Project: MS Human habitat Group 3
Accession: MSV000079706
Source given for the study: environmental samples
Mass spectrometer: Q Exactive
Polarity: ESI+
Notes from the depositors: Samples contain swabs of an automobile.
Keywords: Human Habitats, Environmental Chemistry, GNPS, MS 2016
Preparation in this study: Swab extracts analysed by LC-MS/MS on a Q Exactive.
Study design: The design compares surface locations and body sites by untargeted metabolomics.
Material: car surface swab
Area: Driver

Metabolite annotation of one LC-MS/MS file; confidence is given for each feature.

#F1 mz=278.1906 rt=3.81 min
278.1902:999[C20H24N+ (precursor)] 234.1357:94 233.1323:390[C18H17+ loss of C2H7N] 218.1089:61[C17H14+•] 191.0854:133[C15H11+ loss of C5H13N] 155.0854:74[C12H11+] 117.0701:240[C9H9+] 105.0702:244[C8H9+] 91.0547:308[C7H7+ benzyl/tropylium] 84.0813:75[C5H10N+]
Assignment: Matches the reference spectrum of Amitriptyline. Formula C20H23N, ion [M+H]+, structure CN(C)CCC=C1c2ccccc2CCc2ccccc21.

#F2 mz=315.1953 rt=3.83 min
315.1956:999[C20H27O3+ (precursor)] 298.1935:95[C20H26O2+•] 297.1843:352[C20H25O2+ loss of H2O] 269.1898:226[C19H25O+ loss of CH2O2] 251.1795:182[C19H23+ loss of CH2O2 + H2O] 195.1169:120[C15H15+] 149.0598:196[C9H9O2+] 145.1012:240[C11H13+] 95.0860:119[C7H11+] 93.0704:90[C7H9+]
Assignment: The ion is C20H27O3+.

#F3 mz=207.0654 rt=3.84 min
207.0652:999[C11H11O4+ (precursor)] 179.0703:330[C10H11O3+ loss of CO] 177.0546:139[C10H9O3+ loss of CH2O] 164.0468:252[C9H8O3+•] 151.0754:154[C9H11O2+ loss of C2O2] 149.0597:326[C9H9O2+ loss of C2H2O2] 147.0441:224[C9H7O2+ loss of C2H4O2] 121.0650:217[C8H9O+ loss of C3H2O3] 119.0494:199[C8H7O+ loss of C3H4O3] 91.0547:137[C7H7+]
Assignment: The ion is C11H11O4+.

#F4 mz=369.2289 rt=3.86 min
369.2284:999[C20H33O6+ (precursor)] 189.1121:651[C9H17O4+] 165.0908:290[C10H13O2+] 153.0912:273[C9H13O2+] 125.0963:779[C8H13O+] 109.1015:236[C8H13+] 107.0858:409[C8H11+] 97.1016:544[C7H13+] 95.0860:391[C7H11+] 81.0704:378[C6H9+]
Assignment: The ion is C20H33O6+.

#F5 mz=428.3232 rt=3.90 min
239.1524:353 173.1535:340[C10H21O2+] 133.0860:999 125.0963:450[C8H13O+] 115.1121:616[C7H15O+] 107.0858:319[C8H11+] 99.0445:352[C5H7O2+] 95.0860:287[C7H11+] 93.0704:287[C7H9+] 89.0602:849[C4H9O2+]
Assignment: C20H46NO8+; most likely C20H42O8 as [M+NH4]+. No structure assigned. Likely class: Organooxygen compounds.

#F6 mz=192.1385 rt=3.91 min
192.1382:871[C12H18NO+ (precursor)] 175.1116:35 161.0595:56 133.1012:81 133.0648:45 120.0526:100 119.0493:999[C8H7O+ loss of C4H11N] 105.0702:38 100.0761:65[C5H10NO+ loss of C7H8] 91.0547:42[C7H7+]
Assignment: Tentative: DEET (C12H17NO, [M+H]+), C(C)N(CC)C(=O)c1cccc(C)c1, or a close isomer.

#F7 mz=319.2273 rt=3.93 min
319.2317:418 301.2156:572[C20H29O2+ loss of H2O] 274.2242:261 273.2210:999[C19H29O+ loss of CH2O2] 255.2105:798[C19H27+ loss of CH2O2 + H2O] 147.1167:243[C11H15+] 121.1014:244[C9H13+] 109.1015:297[C8H13+] 95.0860:263[C7H11+] 91.0547:440[C7H7+]
Assignment: The ion is C20H31O3+.

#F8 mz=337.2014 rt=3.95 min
337.1995:919[C19H29O5+ (precursor)] 273.1852:166[C18H25O2+ loss of CH2O2 + H2O] 133.1013:144 127.0755:999[C7H11O2+] 107.0859:153[C8H11+] 99.0809:521[C6H11O+] 99.0446:139[C5H7O2+] 95.0859:176[C7H11+] 93.0704:193[C7H9+] 81.0704:172[C6H9+]
Assignment: C19H29O5+; most likely C19H28O5 as [M+H]+. No structure assigned.

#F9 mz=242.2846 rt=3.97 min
242.2840:999[C16H36N+ (precursor)] 187.2248:8 186.2216:62[C12H28N+ loss of C4H8] 184.2059:24[C12H26N+ loss of C4H10] 183.1744:5 143.1624:11 142.1590:106[C9H20N+] 130.1590:7[C8H20N+] 100.1125:10[C6H14N+]
Assignment: Tetrabutylammonium, CCCC[N+](CCCC)(CCCC)CCCC; C16H36N, [M]+. No standard was run. Likely class: Organonitrogen compounds.
Possible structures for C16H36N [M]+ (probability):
  0.97 Tetrabutylammonium, CCCC[N+](CCCC)(CCCC)CCCC
  0.03 none of these

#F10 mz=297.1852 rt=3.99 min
297.1847:999[C20H25O2+ (precursor)] 282.1610:147[C19H22O2+•] 251.1793:223[C19H23+ loss of CH2O2] 237.1622:76 236.1556:160[C18H20+•] 209.1324:85[C16H17+ loss of C4H8O2] 195.1168:134[C15H15+] 145.1011:519[C11H13+] 131.0856:72[C10H11+] 93.0703:73[C7H9+]
Assignment: The ion is C20H25O2+.

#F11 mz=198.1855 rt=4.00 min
198.1852:999[C12H24NO+ (precursor)] 135.0805:22 125.0962:65[C8H13O+ loss of C4H11N] 111.0807:11[C7H11O+ loss of C5H13N] 107.0858:53[C8H11+ loss of C4H13NO] 97.1016:107[C7H13+] 93.0704:25[C7H9+] 83.0861:52[C6H11+] 81.0705:20[C6H9+] 79.0548:27[C6H7+]
Assignment: The ion is C12H24NO+.

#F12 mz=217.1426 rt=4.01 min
217.1431:402[C11H21O4+ (precursor)] 171.1378:114[C10H19O2+ loss of CH2O2] 159.1168:203 153.0910:234[C9H13O2+ loss of C2H8O2] 135.0805:280[C9H11O+ loss of C2H10O3] 125.0963:999[C8H13O+ loss of C3H8O3] 107.0859:378[C8H11+] 97.1016:805[C7H13+] 93.0704:117[C7H9+] 83.0861:211[C6H11+]
Assignment: The ion is C11H21O4+.

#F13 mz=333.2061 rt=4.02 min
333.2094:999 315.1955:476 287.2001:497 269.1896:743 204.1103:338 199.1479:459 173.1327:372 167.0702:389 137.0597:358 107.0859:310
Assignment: No confident match or formula.

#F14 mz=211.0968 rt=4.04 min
211.0966:999[C11H15O4+ (precursor)] 193.0860:165[C11H13O3+ loss of H2O] 156.0372:83 155.0338:900[C7H7O4+ loss of C4H8] 151.0389:261[C8H7O3+ loss of C3H8O] 149.0596:79 139.0389:172[C7H7O3+ loss of C4H8O] 123.0443:98[C7H7O2+ loss of C4H8O2] 99.0445:58 85.0653:57
Assignment: Tentative: phlorisovalerophenone (C11H14O4, [M+H]+), CC(C)CC(=O)c1c(O)cc(O)cc1O, or a close isomer.

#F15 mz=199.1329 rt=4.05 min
158.1539:280 135.0804:151[C9H11O+ loss of C2H8O2] 125.0962:675[C8H13O+ loss of C3H6O2] 107.0859:440[C8H11+ loss of C3H8O3] 98.1049:89 97.1016:999[C7H13+] 93.0703:174[C7H9+] 83.0861:373[C6H11+] 81.0705:152[C6H9+] 79.0548:206[C6H7+]
Assignment: The ion is C11H19O3+.

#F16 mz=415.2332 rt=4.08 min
415.2318:522[C21H35O8+ (precursor)] 397.2217:111[C21H33O7+ loss of H2O] 227.1275:481[C12H19O4+] 189.1120:779[C9H17O4+] 171.1015:136[C9H15O3+] 126.0995:107 125.0962:999[C8H13O+] 107.0858:228[C8H11+] 97.1016:790[C7H13+] 83.0861:221[C6H11+]
Assignment: The ion is C21H35O8+.

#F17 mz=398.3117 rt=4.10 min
381.2843:279[C19H41O7+ loss of NH3] 249.1694:145 209.1381:219[C9H21O5+] 191.1277:408[C9H19O4+] 173.1536:702[C10H21O2+] 133.0860:999 117.0913:159[C6H13O2+] 115.1120:966[C7H15O+] 103.0758:228[C5H11O2+] 89.0602:692[C4H9O2+]
Assignment: C19H44NO7+; most likely C19H40O7 as [M+NH4]+. No structure assigned.
Possible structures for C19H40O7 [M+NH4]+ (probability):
  0.12 CCCCOCC(C)OCC(C)OCC(C)OCCOCCOCCO (in silico)
  0.88 none of these

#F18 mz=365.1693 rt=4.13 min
365.1693:999[C14H31NaO7P+ (precursor)] 349.2589:56 265.0809:304[C8H19NaO6P+] 247.0704:173[C8H17NaO5P+] 164.9924:51[C2H7NaO5P+] 157.1223:183[C9H17O2+] 146.9818:270[C2H5NaO4P+] 117.0912:39[C6H13O2+] 115.0757:69[C6H11O2+] 99.0809:81[C6H11O+]
Assignment: C14H31NaO7P+; most likely C14H31O7P as [M+Na]+. No structure assigned.
Possible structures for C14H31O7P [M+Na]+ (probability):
  0.49 bis(2-butoxyethyl) 2-hydroxyethyl phosphate, CCCCOCCOP(=O)(OCCO)OCCOCCCC
  0.51 none of these

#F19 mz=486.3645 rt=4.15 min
297.1908:203[C13H29O7+] 177.1123:195[C8H17O4+] 173.1536:487[C10H21O2+] 147.1014:95[C7H15O3+] 133.0860:999 117.0913:109[C6H13O2+] 115.1120:784[C7H15O+] 103.0758:114[C5H11O2+] 89.0602:939[C4H9O2+] 87.0446:109[C4H7O2+]
Assignment: C23H52NO9+; most likely C23H48O9 as [M+NH4]+. No structure assigned.

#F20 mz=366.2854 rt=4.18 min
349.2582:227[C18H37O6+ loss of NH3] 215.1637:69 175.1328:84[C9H19O3+] 158.1256:112 157.1222:999[C9H17O2+] 117.0912:171[C6H13O2+] 115.0756:329[C6H11O2+] 101.0965:109[C6H13O+] 99.0808:401[C6H11O+] 81.0704:136[C6H9+]
Assignment: C18H40NO6+; most likely C18H36O6 as [M+NH4]+. No structure assigned.
Possible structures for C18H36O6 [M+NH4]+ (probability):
  0.07 CC1COC(C)COC(C)COC(C)COC(C)COC(C)CO1
  0.04 1,5,9,13,17,21-hexaoxacyclotetracosane, C1COCCCOCCCOCCCOCCCOCCCOC1
  0.04 C=CCOCC(C)OCC(C)OCC(C)OCC(C)OCC(C)O
  0.85 none of these

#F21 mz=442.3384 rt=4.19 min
177.1143:274[C11H15NO+•] 173.1534:847[C10H21O2+] 149.0616:519 133.0859:622 115.1120:879[C7H15O+] 107.0859:305[C8H11+] 99.0445:340[C5H7O2+] 95.0860:354[C7H11+] 93.0704:311[C7H9+] 89.0601:999[C4H9O2+]
Assignment: The ion is C21H48NO8+.

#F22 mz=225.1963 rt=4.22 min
225.1960:999[C13H25N2O+ (precursor)] 151.1117:8 143.1179:74[C7H15N2O+ loss of C6H10] 125.0962:9 109.1016:9 107.0859:8 101.1157:26 100.1125:374[C6H14N+] 95.0859:9 83.0861:54[C6H11+]
Assignment: Dicyclohexylurea, O=C(NC1CCCCC1)NC1CCCCC1; C13H24N2O, [M+H]+. No standard was run.
Possible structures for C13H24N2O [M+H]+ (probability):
  0.96 Dicyclohexylurea, O=C(NC1CCCCC1)NC1CCCCC1
  0.04 none of these

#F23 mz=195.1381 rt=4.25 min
195.1408:360 167.1429:411[C11H19O+ loss of CO] 149.1324:549[C11H17+ loss of CH2O2] 139.0754:342[C8H11O2+ loss of C4H8] 111.0807:428[C7H11O+ loss of C5H8O] 109.1015:999[C8H13+ loss of C4H6O2] 107.0858:374[C8H11+ loss of C4H8O2] 95.0860:574[C7H11+] 93.0703:377[C7H9+] 81.0704:322[C6H9+]
Assignment: The ion is C12H19O2+.

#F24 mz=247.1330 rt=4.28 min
247.1328:925[C15H19O3+ (precursor)] 229.1222:328[C15H17O2+ loss of H2O] 212.1151:173 211.1117:999[C15H15O+ loss of 2 H2O] 205.1119:154 187.1119:132[C13H15O+ loss of C2H4O2] 183.1167:288[C14H15+ loss of CH2O2 + H2O] 171.0803:143[C12H11O+ loss of C3H8O2] 169.1011:501[C13H13+ loss of C2H6O3] 124.0871:699
Assignment: The ion is C15H19O3+.

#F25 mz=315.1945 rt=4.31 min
315.1940:312[C20H27O3+ (precursor)] 271.2056:137[C19H27O+ loss of CO2] 149.0960:143[C10H13O+] 149.0597:156[C9H9O2+] 147.0804:999[C10H11O+] 135.1169:129[C10H15+] 129.0548:129[C6H9O3+] 111.0444:194[C6H7O2+] 101.0601:142[C5H9O2+] 93.0704:140[C7H9+]
Assignment: Best ion formula, uncertain: C20H27O3+.

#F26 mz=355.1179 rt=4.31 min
338.1102:285 337.1067:999[C20H17O5+ loss of H2O] 319.0961:66[C20H15O4+ loss of 2 H2O] 295.0645:57 283.0597:192[C16H11O5+ loss of C4H8O] 107.0858:49[C8H11+] 98.9846:64 95.0860:63[C7H11+] 93.0702:40 81.0704:40[C6H9+]
Assignment: C20H19O6+; most likely C20H18O6 as [M+H]+. No structure assigned.
Possible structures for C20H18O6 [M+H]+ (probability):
  0.08 10-Desoxy-gamma-rhodomycinon, CCC1(O)CCc2c(O)c3c(c(O)c2C1)C(=O)c1cccc(O)c1C3=O
  0.04 CCC1(O)CCc2c(O)c3c(c(O)c2C1)C(=O)c1c(O)cccc1C3=O
  0.88 none of these

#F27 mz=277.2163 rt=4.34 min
277.2201:443 171.1380:574[C10H19O2+] 149.0233:781 132.0571:703[C9H8O+•] 131.0493:999[C9H7O+] 107.0858:446[C8H11+] 105.0703:562[C8H9+] 95.0860:559[C7H11+] 91.0548:503[C7H7+] 81.0705:449[C6H9+]
Assignment: The ion is C18H29O2+. May be an in-source fragment.

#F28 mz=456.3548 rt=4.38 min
439.3260:161[C22H47O8+ loss of NH3] 191.1276:243[C9H19O4+] 173.1536:574[C10H21O2+] 147.1034:362 133.0862:368 125.0961:177[C8H13O+] 115.1120:697[C7H15O+] 107.0860:176[C8H11+] 103.0758:342[C5H11O2+] 89.0602:999[C4H9O2+]
Assignment: C22H50NO8+; most likely C22H46O8 as [M+NH4]+. No structure assigned.
Possible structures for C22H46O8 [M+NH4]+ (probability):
  0.11 CCCCOCC(C)OCC(C)OCC(C)OCC(C)OCCOCCOCCO (in silico)
  0.89 none of these

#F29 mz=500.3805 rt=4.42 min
191.1278:153[C9H19O4+] 177.1123:142[C8H17O4+] 173.1536:582[C10H21O2+] 147.1016:260[C7H15O3+] 133.0860:603 117.0913:143[C6H13O2+] 115.1120:769[C7H15O+] 103.0757:201[C5H11O2+] 89.0603:999[C4H9O2+] 87.0446:121[C4H7O2+]
Assignment: C24H54NO9+; most likely C24H50O9 as [M+NH4]+. No structure assigned. Likely class: Organooxygen compounds.

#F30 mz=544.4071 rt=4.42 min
191.1276:118[C9H19O4+] 177.1122:179[C8H17O4+] 173.1536:460[C10H21O2+] 147.1015:147[C7H15O3+] 133.0860:703 117.0913:122[C6H13O2+] 115.1120:725[C7H15O+] 103.0757:153[C5H11O2+] 89.0603:999[C4H9O2+] 87.0446:113[C4H7O2+]
Assignment: C26H58NO10+; most likely C26H54O10 as [M+NH4]+. No structure assigned.
Possible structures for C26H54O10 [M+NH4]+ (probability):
  0.10 CCCCOCC(C)OCC(C)OCC(C)OCC(C)OCCOCCOCCOCCOCCO (in silico)
  0.90 none of these
